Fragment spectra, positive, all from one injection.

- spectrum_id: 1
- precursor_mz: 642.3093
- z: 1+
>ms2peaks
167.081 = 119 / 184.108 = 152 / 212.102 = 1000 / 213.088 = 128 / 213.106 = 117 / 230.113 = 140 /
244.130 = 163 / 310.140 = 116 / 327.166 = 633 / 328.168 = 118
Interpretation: Likely formula C27H43N7O11 ([M+H]+, ion C27H44N7O11+). RT = 2.8 min.
Assigned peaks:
327.166 = C14H23N4O5+
230.113 = C9H16N3O4+
213.088 = C10H9N6+
212.102 = C9H14N3O3+
184.108 = C8H14N3O2+
167.081 = C8H11N2O2+

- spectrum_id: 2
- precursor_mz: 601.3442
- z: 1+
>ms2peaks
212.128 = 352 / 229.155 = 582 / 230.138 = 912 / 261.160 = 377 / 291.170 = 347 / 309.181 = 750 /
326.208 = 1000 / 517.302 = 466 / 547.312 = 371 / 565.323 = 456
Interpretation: Likely formula C28H48N4O10 ([M+H]+, ion C28H49N4O10+). Likely class: Polypeptides. RT = 3.3 min.
Assigned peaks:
565.323 = C28H45N4O8+ loss of 2 H2O
547.312 = C28H43N4O7+ loss of 3 H2O
326.208 = C16H28N3O4+
309.181 = C16H25N2O4+
291.170 = C16H23N2O3+
261.160 = C15H21N2O2+
230.138 = C11H20NO4+
229.155 = C11H21N2O3+
212.128 = C11H18NO3+

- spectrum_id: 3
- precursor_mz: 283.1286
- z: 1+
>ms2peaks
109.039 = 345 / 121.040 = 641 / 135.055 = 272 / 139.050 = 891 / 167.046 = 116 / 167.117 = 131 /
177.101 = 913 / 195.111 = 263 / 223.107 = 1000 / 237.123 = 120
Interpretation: Likely formula C13H18N2O5 ([M+H]+, ion C13H19N2O5+). Likely class: Carboxylic acids and derivatives. RT = 4.2 min.
Assigned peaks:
237.123 = C12H17N2O3+ loss of CH2O2
223.107 = C11H15N2O3+ loss of C2H4O2
177.101 = C10H13N2O+ loss of C3H6O4
167.117 = C9H15N2O+ loss of C4H4O4
167.046 = C7H7N2O3+ loss of C6H12O2
139.050 = C6H7N2O2+ loss of C7H12O3
135.055 = C7H7N2O+ loss of C6H12O4
121.040 = C6H5N2O+ loss of C7H14O4
109.039 = C5H5N2O+ loss of C8H14O4

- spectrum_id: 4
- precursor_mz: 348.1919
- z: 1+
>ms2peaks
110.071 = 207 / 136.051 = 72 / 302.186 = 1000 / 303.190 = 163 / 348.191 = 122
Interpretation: Best ion formula, uncertain: C18H26N3O4+. RT = 4.3 min.
Assigned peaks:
348.191 = precursor
302.186 = C17H24N3O2+ loss of CH2O2
136.051 = C6H6N3O+
110.071 = C5H8N3+

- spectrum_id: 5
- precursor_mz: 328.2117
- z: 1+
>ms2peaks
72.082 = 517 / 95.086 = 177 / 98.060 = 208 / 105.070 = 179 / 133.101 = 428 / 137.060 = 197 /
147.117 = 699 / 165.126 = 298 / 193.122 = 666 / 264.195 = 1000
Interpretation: Composition C17H30NO5+; not identified further. RT = 5.4 min.
Assigned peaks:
264.195 = C16H26NO2+ loss of CH2O2 + H2O
193.122 = C12H17O2+ loss of C5H13NO3
147.117 = C11H15+ loss of C6H15NO5
137.060 = C8H9O2+ loss of C9H21NO3
133.101 = C10H13+ loss of C7H17NO5
105.070 = C8H9+
98.060 = C5H8NO+
95.086 = C7H11+

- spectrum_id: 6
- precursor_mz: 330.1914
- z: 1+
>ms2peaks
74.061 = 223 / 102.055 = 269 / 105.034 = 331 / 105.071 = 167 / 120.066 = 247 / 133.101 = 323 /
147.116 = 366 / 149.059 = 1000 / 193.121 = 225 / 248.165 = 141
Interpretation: Composition C16H28NO6+; not identified further. RT = 4.5 min.
Assigned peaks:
248.165 = C15H22NO2+ loss of CH6O4
149.059 = C9H9O2+ loss of C7H19NO4
147.116 = C11H15+ loss of C5H13NO6
133.101 = C10H13+ loss of C6H15NO6
105.071 = C8H9+
105.034 = C7H5O+

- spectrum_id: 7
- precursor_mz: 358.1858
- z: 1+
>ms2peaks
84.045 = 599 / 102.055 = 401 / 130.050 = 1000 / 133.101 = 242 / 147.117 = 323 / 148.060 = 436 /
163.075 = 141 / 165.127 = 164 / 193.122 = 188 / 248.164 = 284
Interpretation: Composition C17H28NO7+; not identified further. RT = 4.6 min.
Assigned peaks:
248.164 = C15H22NO2+ loss of C2H6O5
193.122 = C12H17O2+ loss of C5H11NO5
165.127 = C11H17O+ loss of C6H11NO6
163.075 = C10H11O2+ loss of C7H17NO5
148.060 = C5H10NO4+
147.117 = C11H15+
133.101 = C10H13+
130.050 = C5H8NO3+
102.055 = C4H8NO2+
84.045 = C4H6NO+

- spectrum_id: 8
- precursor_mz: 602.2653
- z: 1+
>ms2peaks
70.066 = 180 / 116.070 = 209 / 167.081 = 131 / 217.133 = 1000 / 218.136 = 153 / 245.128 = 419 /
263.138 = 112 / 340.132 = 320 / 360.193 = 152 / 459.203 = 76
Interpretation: Likely formula C29H39N5O7S ([M+H]+, ion C29H40N5O7S+). RT = 3.9 min.
Assigned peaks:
459.203 = C26H27N4O4+ loss of C3H13NO3S
360.193 = C19H26N3O4+
340.132 = C15H22N3O4S+
263.138 = C12H17N5O2+•
245.128 = C14H17N2O2+
217.133 = C13H17N2O+
167.081 = C8H11N2O2+
116.070 = C5H10NO2+
Structure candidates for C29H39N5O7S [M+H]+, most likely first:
CSCCC(NC(=O)C1CCC(=O)N1)C(=O)N1CCCC1C(=O)NC(Cc1ccccc1)C(=O)N1CCCC1C(=O)O (in silico): 22%
something else: 78%

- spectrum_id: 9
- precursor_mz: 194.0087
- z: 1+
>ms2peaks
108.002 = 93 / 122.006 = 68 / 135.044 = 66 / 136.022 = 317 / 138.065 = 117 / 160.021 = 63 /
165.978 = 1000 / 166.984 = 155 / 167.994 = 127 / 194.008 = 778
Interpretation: Composition C9H8NS2+; not identified further. RT = 4.3 min.
Assigned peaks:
194.008 = precursor
167.994 = C7H6NS2+ loss of C2H2
165.978 = C7H4NS2+ loss of C2H4
160.021 = C9H6NS+ loss of H2S
136.022 = C7H6NS+ loss of C2H2S
122.006 = C6H4NS+ loss of C3H4S
Structure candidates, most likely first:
2-(1,3-benzothiazol-2-ylsulfanyl)ethanol, OCCSc1nc2ccccc2s1 as [M+H-H2O]+: 30%
2-ethenylsulfanyl-1,3-benzothiazole, C=CSc1nc2ccccc2s1 as [M+H]+: 28%
something else: 42%

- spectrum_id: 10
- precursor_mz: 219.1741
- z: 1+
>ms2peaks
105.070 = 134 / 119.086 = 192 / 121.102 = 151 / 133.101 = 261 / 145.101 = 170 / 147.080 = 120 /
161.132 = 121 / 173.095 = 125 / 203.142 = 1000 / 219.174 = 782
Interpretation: Composition C15H23O+; not identified further. RT = 5.3 min.
Assigned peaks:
219.174 = precursor
203.142 = C14H19O+ loss of CH4
161.132 = C12H17+ loss of C3H6O
147.080 = C10H11O+ loss of C5H12
145.101 = C11H13+ loss of C4H10O
133.101 = C10H13+ loss of C5H10O
121.102 = C9H13+ loss of C6H10O
119.086 = C9H11+ loss of C6H12O
105.070 = C8H9+ loss of C7H14O
Structure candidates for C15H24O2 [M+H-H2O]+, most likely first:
3,5-Di-tert-butyl-4-hydroxybenzyl alcohol, CC(C)(C)c1cc(CO)cc(C(C)(C)C)c1O: 30%
something else: 70%

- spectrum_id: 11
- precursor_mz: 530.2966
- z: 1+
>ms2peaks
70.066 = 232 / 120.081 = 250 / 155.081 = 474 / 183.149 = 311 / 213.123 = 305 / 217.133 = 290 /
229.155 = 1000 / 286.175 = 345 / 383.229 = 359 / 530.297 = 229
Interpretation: Likely formula C27H39N5O6 ([M+H]+, ion C27H40N5O6+). Likely class: Polypeptides. RT = 3.5 min.
Assigned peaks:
530.297 = precursor
383.229 = C18H31N4O5+ loss of C9H9NO
286.175 = C13H24N3O4+
229.155 = C11H21N2O3+
217.133 = C13H17N2O+
213.123 = C10H17N2O3+
183.149 = C10H19N2O+
155.081 = C7H11N2O2+
120.081 = C8H10N+
70.066 = C4H8N+
Structure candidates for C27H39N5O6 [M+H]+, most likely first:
CCC(C)C(NC(=O)C1CCCN1C(=O)CNC(=O)C1CCCN1C(=O)C(N)Cc1ccccc1)C(=O)O: 30%
CC(C)CC(NC(=O)C1CCCN1C(=O)CNC(=O)C1CCCN1C(=O)C(N)Cc1ccccc1)C(=O)O (in silico): 7%
something else: 63%

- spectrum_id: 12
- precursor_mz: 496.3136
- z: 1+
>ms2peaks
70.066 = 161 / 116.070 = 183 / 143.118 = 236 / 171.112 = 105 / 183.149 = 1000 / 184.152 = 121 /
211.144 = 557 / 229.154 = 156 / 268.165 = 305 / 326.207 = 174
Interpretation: Likely formula C24H41N5O6 ([M+H]+, ion C24H42N5O6+). RT = 3.6 min.
Assigned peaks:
326.207 = C16H28N3O4+ loss of C8H14N2O2
268.165 = C13H22N3O3+
229.154 = C11H21N2O3+
211.144 = C11H19N2O2+
183.149 = C10H19N2O+
171.112 = C8H15N2O2+
143.118 = C7H15N2O+
116.070 = C5H10NO2+
70.066 = C4H8N+

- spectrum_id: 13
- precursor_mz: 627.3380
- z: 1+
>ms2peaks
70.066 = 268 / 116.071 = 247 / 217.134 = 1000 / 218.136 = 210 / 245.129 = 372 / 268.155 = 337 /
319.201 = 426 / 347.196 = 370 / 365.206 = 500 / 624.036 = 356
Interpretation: Likely formula C33H46N4O8 ([M+H]+, ion C33H47N4O8+). RT = 5.3 min.
Assigned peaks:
365.206 = C19H29N2O5+
347.196 = C19H27N2O4+
319.201 = C18H27N2O3+
268.155 = C14H22NO4+
245.129 = C14H17N2O2+
217.134 = C13H17N2O+
116.071 = C5H10NO2+
70.066 = C4H8N+

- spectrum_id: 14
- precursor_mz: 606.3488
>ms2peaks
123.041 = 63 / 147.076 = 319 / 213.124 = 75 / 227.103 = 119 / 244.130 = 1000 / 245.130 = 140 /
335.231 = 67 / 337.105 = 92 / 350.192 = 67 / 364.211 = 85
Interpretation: Unknown. RT = 5.4 min

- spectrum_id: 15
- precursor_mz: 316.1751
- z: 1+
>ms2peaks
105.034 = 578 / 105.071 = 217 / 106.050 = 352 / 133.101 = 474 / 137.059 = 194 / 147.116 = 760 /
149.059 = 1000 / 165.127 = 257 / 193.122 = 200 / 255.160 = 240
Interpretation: Composition C15H26NO6+; not identified further. RT = 4.5 min.
Assigned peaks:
255.160 = C14H23O4+ loss of CH3NO2
193.122 = C12H17O2+ loss of C3H9NO4
165.127 = C11H17O+ loss of C4H9NO5
149.059 = C9H9O2+ loss of C6H17NO4
147.116 = C11H15+ loss of C4H11NO6
137.059 = C8H9O2+ loss of C7H17NO4
133.101 = C10H13+ loss of C5H13NO6
106.050 = C3H8NO3+
105.034 = C7H5O+

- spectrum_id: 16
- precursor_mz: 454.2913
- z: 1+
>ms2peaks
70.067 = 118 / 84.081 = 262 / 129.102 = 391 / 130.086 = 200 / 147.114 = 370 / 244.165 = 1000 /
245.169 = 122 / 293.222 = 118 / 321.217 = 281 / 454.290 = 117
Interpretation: Likely formula C23H39N3O6 ([M+H]+, ion C23H40N3O6+). Likely class: Carboxylic acids and derivatives. RT = 4.3 min.
Assigned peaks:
454.290 = precursor
321.217 = C18H29N2O3+ loss of C5H11NO3
293.222 = C17H29N2O2+ loss of C6H11NO4
244.165 = C11H22N3O3+
130.086 = C6H12NO2+
129.102 = C6H13N2O+
84.081 = C5H10N+

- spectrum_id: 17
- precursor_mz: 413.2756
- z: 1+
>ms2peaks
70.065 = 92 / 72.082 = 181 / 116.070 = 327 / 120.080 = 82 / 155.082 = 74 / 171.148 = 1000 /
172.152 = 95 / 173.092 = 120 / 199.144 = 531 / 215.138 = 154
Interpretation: Likely formula C20H36N4O5 ([M+H]+, ion C20H37N4O5+). RT = 2.9 min.
Assigned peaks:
215.138 = C10H19N2O3+ loss of C10H18N2O2
199.144 = C10H19N2O2+
173.092 = C7H13N2O3+
171.148 = C9H19N2O+
155.082 = C7H11N2O2+
120.080 = C8H10N+
116.070 = C5H10NO2+
70.065 = C4H8N+
Structure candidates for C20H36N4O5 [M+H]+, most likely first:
CC(C)C(N)C(=O)NC(C(=O)NC(C(=O)N1CCCC1C(=O)O)C(C)C)C(C)C (in silico): 19%
something else: 81%

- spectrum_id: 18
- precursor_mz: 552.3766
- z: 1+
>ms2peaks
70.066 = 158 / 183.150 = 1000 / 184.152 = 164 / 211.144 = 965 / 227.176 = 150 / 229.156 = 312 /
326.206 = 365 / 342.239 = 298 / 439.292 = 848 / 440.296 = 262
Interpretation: Likely formula C28H49N5O6 ([M+H]+, ion C28H50N5O6+). RT = 3.8 min.
Assigned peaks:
439.292 = C22H39N4O5+ loss of C6H11NO
342.239 = C17H32N3O4+
227.176 = C12H23N2O2+
211.144 = C11H19N2O2+
183.150 = C10H19N2O+
70.066 = C4H8N+
Structure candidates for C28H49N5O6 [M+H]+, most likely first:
CCC(C)C(N)C(=O)N1CCCC1C(=O)NC(C(=O)N1CCCC1C(=O)NC(C(=O)O)C(C)CC)C(C)CC (in silico): 9%
CC(C)CC(N)C(=O)N1CCCC1C(=O)N1CCCC1C(=O)NC(CC(C)C)C(=O)NC(CC(C)C)C(=O)O: 4%
something else: 87%

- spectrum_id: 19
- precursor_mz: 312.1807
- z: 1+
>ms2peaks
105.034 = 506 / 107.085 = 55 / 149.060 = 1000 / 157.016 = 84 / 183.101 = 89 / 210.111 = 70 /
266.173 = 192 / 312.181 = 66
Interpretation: Best ion formula, uncertain: C16H26NO5+. Another ion of the same compound would help confirm this. RT = 4.9 min.
Assigned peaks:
312.181 = precursor
183.101 = C10H15O3+ loss of C6H11NO2
149.060 = C9H9O2+ loss of C7H17NO3
107.085 = C8H11+
105.034 = C7H5O+

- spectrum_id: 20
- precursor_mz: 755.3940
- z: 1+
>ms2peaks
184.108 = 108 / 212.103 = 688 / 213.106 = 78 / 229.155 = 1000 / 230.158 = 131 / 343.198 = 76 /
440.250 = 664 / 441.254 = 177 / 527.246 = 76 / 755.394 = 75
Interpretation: Likely formula C33H54N8O12 ([M+H]+, ion C33H55N8O12+). RT = 3.3 min.
Assigned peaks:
755.394 = precursor
527.246 = C22H35N6O9+
229.155 = C11H21N2O3+
212.103 = C9H14N3O3+
184.108 = C8H14N3O2+

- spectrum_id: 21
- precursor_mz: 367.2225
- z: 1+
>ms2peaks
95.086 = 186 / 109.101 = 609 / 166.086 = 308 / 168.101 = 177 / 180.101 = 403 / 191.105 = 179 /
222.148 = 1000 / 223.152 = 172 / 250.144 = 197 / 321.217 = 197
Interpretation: Likely formula C19H30N2O5 ([M+H]+, ion C19H31N2O5+). Likely class: Carboxylic acids and derivatives. RT = 5.7 min.
Assigned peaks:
321.217 = C18H29N2O3+ loss of CH2O2
250.144 = C14H20NO3+ loss of C5H11NO2
222.148 = C13H20NO2+ loss of C6H11NO3
180.101 = C10H14NO2+ loss of C9H17NO3
166.086 = C9H12NO2+
109.101 = C8H13+
95.086 = C7H11+

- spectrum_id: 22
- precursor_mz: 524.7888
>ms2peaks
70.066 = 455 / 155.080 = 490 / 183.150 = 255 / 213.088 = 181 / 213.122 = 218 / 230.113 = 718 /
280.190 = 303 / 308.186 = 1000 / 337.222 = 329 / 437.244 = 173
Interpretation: Unassigned. RT = 5.4 min

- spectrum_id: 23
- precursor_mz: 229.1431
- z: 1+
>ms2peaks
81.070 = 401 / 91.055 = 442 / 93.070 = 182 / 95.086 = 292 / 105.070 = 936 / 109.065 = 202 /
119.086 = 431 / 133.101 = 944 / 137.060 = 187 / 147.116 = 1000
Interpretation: Likely formula C12H20O4 ([M+H]+, ion C12H21O4+). RT = 5.2 min.
Assigned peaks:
147.116 = C11H15+ loss of CH6O4
133.101 = C10H13+ loss of C2H8O4
119.086 = C9H11+ loss of C3H10O4
109.065 = C7H9O+ loss of C5H12O3
105.070 = C8H9+ loss of C4H12O4
95.086 = C7H11+ loss of C5H10O4
93.070 = C7H9+ loss of C5H12O4
91.055 = C7H7+ loss of C5H14O4
81.070 = C6H9+ loss of C6H12O4

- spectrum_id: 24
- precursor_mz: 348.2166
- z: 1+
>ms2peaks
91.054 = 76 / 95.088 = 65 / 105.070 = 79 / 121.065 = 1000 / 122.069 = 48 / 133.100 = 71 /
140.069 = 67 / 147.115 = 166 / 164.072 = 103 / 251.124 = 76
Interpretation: Composition C20H30NO4+; not identified further. RT = 5.4 min.
Assigned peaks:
121.065 = C8H9O+
105.070 = C8H9+
91.054 = C7H7+

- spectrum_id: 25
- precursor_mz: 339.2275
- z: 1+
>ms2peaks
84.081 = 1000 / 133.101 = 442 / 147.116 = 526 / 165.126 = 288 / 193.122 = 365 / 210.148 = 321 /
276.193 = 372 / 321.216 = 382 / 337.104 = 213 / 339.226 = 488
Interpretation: Composition C18H31N2O4+; not identified further. Likely class: Carboxylic acids and derivatives. RT = 4.4 min.
Assigned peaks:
339.226 = precursor
321.216 = C18H29N2O3+ loss of H2O
210.148 = C12H20NO2+ loss of C6H11NO2
193.122 = C12H17O2+ loss of C6H14N2O2
147.116 = C11H15+ loss of C7H16N2O4
133.101 = C10H13+
84.081 = C5H10N+

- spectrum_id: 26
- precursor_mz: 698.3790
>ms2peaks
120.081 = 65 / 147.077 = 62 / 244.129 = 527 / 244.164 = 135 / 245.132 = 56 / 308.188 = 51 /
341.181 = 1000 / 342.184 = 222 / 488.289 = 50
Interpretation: No annotation. RT = 5.1 min

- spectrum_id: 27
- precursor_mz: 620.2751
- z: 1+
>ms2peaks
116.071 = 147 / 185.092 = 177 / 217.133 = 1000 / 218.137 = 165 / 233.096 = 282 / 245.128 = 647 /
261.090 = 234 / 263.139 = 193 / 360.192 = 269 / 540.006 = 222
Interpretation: Likely formula C29H41N5O8S ([M+H]+, ion C29H42N5O8S+). RT = 3.5 min.
Assigned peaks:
263.139 = C14H19N2O3+
245.128 = C14H17N2O2+
217.133 = C13H17N2O+
185.092 = C8H13N2O3+
116.071 = C5H10NO2+
Structure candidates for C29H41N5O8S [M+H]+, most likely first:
CSCCC(NC(=O)C(N)CCC(=O)O)C(=O)N1CCCC1C(=O)NC(Cc1ccccc1)C(=O)N1CCCC1C(=O)O (in silico): 23%
something else: 77%

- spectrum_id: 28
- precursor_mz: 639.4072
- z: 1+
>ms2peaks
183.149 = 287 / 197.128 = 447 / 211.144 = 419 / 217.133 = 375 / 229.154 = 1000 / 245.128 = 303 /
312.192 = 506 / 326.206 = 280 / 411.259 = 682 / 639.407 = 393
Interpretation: Likely formula C31H54N6O8 ([M+H]+, ion C31H55N6O8+). RT = 3.5 min.
Assigned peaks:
639.407 = precursor
411.259 = C20H35N4O5+
326.206 = C16H28N3O4+
312.192 = C15H26N3O4+
245.128 = C14H17N2O2+
229.154 = C11H21N2O3+
217.133 = C13H17N2O+
211.144 = C11H19N2O2+
197.128 = C10H17N2O2+
183.149 = C10H19N2O+

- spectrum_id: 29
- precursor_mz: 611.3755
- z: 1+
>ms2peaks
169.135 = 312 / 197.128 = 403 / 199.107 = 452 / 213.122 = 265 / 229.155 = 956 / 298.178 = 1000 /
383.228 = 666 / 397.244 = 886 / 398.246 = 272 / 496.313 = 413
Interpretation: Likely formula C29H50N6O8 ([M+H]+, ion C29H51N6O8+). Likely class: Polypeptides. RT = 3.3 min.
Assigned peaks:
496.313 = C24H42N5O6+ loss of C5H9NO2
397.244 = C19H33N4O5+
383.228 = C18H31N4O5+
298.178 = C16H26O5+•
229.155 = C11H21N2O3+
213.122 = C8H15N5O2+•
197.128 = C10H17N2O2+
Structure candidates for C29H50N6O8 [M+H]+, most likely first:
CC(C)C(NC(=O)C(NC(=O)C1CCCN1C(=O)C(N)C(C)O)C(C)C)C(=O)NC(C(=O)N1CCCC1C(=O)O)C(C)C (in silico): 15%
something else: 85%

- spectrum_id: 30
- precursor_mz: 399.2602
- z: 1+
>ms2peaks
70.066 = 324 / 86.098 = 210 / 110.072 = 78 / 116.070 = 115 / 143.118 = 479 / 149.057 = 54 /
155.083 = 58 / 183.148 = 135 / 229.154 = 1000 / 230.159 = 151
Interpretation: Likely formula C19H34N4O5 ([M+H]+, ion C19H35N4O5+). RT = 3.4 min.
Assigned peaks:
229.154 = C11H21N2O3+ loss of C8H14N2O2
183.148 = C10H19N2O+
143.118 = C7H15N2O+
116.070 = C5H10NO2+
110.072 = C5H8N3+
70.066 = C4H8N+
Structure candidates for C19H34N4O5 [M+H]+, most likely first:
CCC(C)C(NC(=O)C1CCCN1C(=O)C(NC(=O)C(C)N)C(C)C)C(=O)O: 18%
CCC(C)C(NC(=O)C1CCCN1C(=O)C(NC(=O)CN)C(C)CC)C(=O)O (in silico): 3%
something else: 79%

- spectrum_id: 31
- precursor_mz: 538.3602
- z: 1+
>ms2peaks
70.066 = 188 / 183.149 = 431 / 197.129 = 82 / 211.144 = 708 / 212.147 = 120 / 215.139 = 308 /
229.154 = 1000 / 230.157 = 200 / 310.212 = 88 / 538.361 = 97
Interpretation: Likely formula C27H47N5O6 ([M+H]+, ion C27H48N5O6+). RT = 3.7 min.
Assigned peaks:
538.361 = precursor
310.212 = C16H28N3O3+
229.154 = C11H21N2O3+
215.139 = C10H19N2O3+
211.144 = C11H19N2O2+
197.129 = C10H17N2O2+
183.149 = C10H19N2O+
70.066 = C4H8N+

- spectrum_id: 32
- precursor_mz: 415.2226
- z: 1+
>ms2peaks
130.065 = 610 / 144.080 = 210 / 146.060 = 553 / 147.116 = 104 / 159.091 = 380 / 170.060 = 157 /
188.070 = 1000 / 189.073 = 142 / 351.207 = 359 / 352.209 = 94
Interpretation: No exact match. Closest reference: FA 11:1 amide of tryptophan ([M+H]+ 371.2329), shifted by +43.9898 (+CO2). So [M+H]+ of C23H30N2O5. The scaffold is a hypothesis. RT = 5.5 min.
Assigned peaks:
188.070 = C11H10NO2+
170.060 = C11H8NO+
159.091 = C10H11N2+
146.060 = C9H8NO+
144.080 = C10H10N+
130.065 = C9H8N+

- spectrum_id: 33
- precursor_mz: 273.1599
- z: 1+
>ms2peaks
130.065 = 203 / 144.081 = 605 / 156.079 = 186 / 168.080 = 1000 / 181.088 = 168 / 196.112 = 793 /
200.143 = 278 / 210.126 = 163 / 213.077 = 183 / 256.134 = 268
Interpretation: Likely formula C16H20N2O2 ([M+H]+, ion C16H21N2O2+). RT = 3.4 min.
Assigned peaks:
256.134 = C16H18NO2+ loss of NH3
200.143 = C14H18N+ loss of C2H3NO2
196.112 = C14H14N+ loss of C2H7NO2
181.088 = C13H11N+•
168.080 = C12H10N+ loss of C4H11NO2
144.081 = C10H10N+ loss of C6H11NO2
130.065 = C9H8N+ loss of C7H13NO2
Structure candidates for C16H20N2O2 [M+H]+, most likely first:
CC(C)CC1NC(C(=O)O)Cc2c1[nH]c1ccccc21: 25%
CCCCC1NC(C(=O)O)Cc2c1[nH]c1ccccc21: 6%
CC(C)=CCc1[nH]c2ccccc2c1CC(N)C(=O)O: 4%
something else: 65%

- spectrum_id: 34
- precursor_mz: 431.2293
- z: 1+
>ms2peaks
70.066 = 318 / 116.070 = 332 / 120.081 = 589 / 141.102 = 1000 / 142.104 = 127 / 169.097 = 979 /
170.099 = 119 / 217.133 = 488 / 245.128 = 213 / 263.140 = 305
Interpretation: Likely formula C22H30N4O5 ([M+H]+, ion C22H31N4O5+). RT = 3.1 min.
Assigned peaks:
263.140 = C14H19N2O3+ loss of C8H12N2O2
245.128 = C14H17N2O2+ loss of C8H14N2O3
217.133 = C13H17N2O+
169.097 = C8H13N2O2+
141.102 = C7H13N2O+
120.081 = C8H10N+
116.070 = C5H10NO2+
70.066 = C4H8N+
Structure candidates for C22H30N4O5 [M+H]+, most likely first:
CC(N)C(=O)N1CCCC1C(=O)NC(Cc1ccccc1)C(=O)N1CCCC1C(=O)O (in silico): 22%
something else: 78%

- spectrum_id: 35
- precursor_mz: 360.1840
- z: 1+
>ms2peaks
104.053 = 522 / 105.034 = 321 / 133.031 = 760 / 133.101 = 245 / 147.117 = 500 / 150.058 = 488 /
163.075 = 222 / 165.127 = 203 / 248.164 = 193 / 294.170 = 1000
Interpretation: Likely formula C17H29NO5S ([M+H]+, ion C17H30NO5S+). Likely class: Carboxylic acids and derivatives. RT = 5.4 min.
Assigned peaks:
294.170 = C16H24NO4+ loss of CH6OS
248.164 = C15H22NO2+ loss of C2H8O3S
165.127 = C11H17O+ loss of C6H13NO4S
163.075 = C10H11O2+ loss of C7H19NO3S
150.058 = C5H12NO2S+
147.117 = C11H15+
133.101 = C10H13+
133.031 = C5H9O2S+
105.034 = C7H5O+
104.053 = C4H10NS+

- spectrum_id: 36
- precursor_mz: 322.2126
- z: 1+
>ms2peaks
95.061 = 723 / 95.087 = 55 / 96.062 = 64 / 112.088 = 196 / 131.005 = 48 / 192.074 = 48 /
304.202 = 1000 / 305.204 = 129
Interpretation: Likely formula C17H27N3O3 ([M+H]+, ion C17H28N3O3+). RT = 4.1 min.
Assigned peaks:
304.202 = C17H26N3O2+ loss of H2O
112.088 = C5H10N3+
95.061 = C5H7N2+

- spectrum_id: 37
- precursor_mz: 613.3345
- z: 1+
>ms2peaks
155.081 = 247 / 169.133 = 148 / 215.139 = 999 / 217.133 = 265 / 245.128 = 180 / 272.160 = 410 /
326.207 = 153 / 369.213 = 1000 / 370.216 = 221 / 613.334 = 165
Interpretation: Likely formula C31H44N6O7 ([M+H]+, ion C31H45N6O7+). RT = 3.4 min.
Assigned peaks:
613.334 = precursor
369.213 = C17H29N4O5+
326.207 = C16H28N3O4+
272.160 = C12H22N3O4+
245.128 = C14H17N2O2+
217.133 = C13H17N2O+
215.139 = C10H19N2O3+
169.133 = C9H17N2O+
155.081 = C7H11N2O2+
Structure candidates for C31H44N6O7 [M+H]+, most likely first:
CC(C)C(NC(=O)C1CCCN1C(=O)CNC(=O)C1CCCN1C(=O)C(Cc1ccccc1)NC(=O)C1CCCN1)C(=O)O (in silico): 22%
something else: 78%

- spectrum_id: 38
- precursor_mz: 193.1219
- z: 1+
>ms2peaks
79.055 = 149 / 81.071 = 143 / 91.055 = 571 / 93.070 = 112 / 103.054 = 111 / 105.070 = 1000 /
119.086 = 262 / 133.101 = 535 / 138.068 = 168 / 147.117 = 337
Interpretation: Composition C12H17O2+; not identified further. May be an in-source fragment. RT = 5.2 min.
Assigned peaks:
147.117 = C11H15+ loss of CH2O2
138.068 = C8H10O2+•
133.101 = C10H13+ loss of C2H4O2
119.086 = C9H11+ loss of C3H6O2
105.070 = C8H9+ loss of C4H8O2
103.054 = C8H7+ loss of C4H10O2
93.070 = C7H9+ loss of C5H8O2
91.055 = C7H7+ loss of C5H10O2
81.071 = C6H9+ loss of C6H8O2
79.055 = C6H7+ loss of C6H10O2

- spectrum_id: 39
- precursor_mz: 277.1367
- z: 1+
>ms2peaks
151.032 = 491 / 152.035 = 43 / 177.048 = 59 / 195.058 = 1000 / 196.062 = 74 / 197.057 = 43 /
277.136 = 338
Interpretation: Likely formula C15H20N2OS ([M+H]+, ion C15H21N2OS+). RT = 3.7 min.
Assigned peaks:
277.136 = precursor
195.058 = C9H11N2OS+ loss of C6H10
177.048 = C9H9N2S+ loss of C6H12O
151.032 = C7H7N2S+ loss of C8H14O
Structure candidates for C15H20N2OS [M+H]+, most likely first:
2-(2-cyclohexylsulfanylbenzimidazol-1-yl)ethanol, OCCn1c(SC2CCCCC2)nc2ccccc21: 36%
something else: 64%

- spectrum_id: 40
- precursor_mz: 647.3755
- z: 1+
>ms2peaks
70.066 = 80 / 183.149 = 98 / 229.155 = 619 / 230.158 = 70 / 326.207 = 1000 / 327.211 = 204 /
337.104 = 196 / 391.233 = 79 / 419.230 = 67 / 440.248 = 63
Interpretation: Likely formula C32H50N6O8 ([M+H]+, ion C32H51N6O8+). Likely class: Polypeptides. RT = 3.9 min.
Assigned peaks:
326.207 = C16H28N3O4+
229.155 = C11H21N2O3+
183.149 = C10H19N2O+

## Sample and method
Species: Homo sapiens
Mass spectrometer: maXis
Preparation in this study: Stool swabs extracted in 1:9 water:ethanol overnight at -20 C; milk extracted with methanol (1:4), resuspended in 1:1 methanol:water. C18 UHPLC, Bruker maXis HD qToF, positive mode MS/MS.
This injection: method: C18 RP-UHPLC, positive mode, Bruker maXis; clinical group: preterm infant; material: milk feed
Dataset: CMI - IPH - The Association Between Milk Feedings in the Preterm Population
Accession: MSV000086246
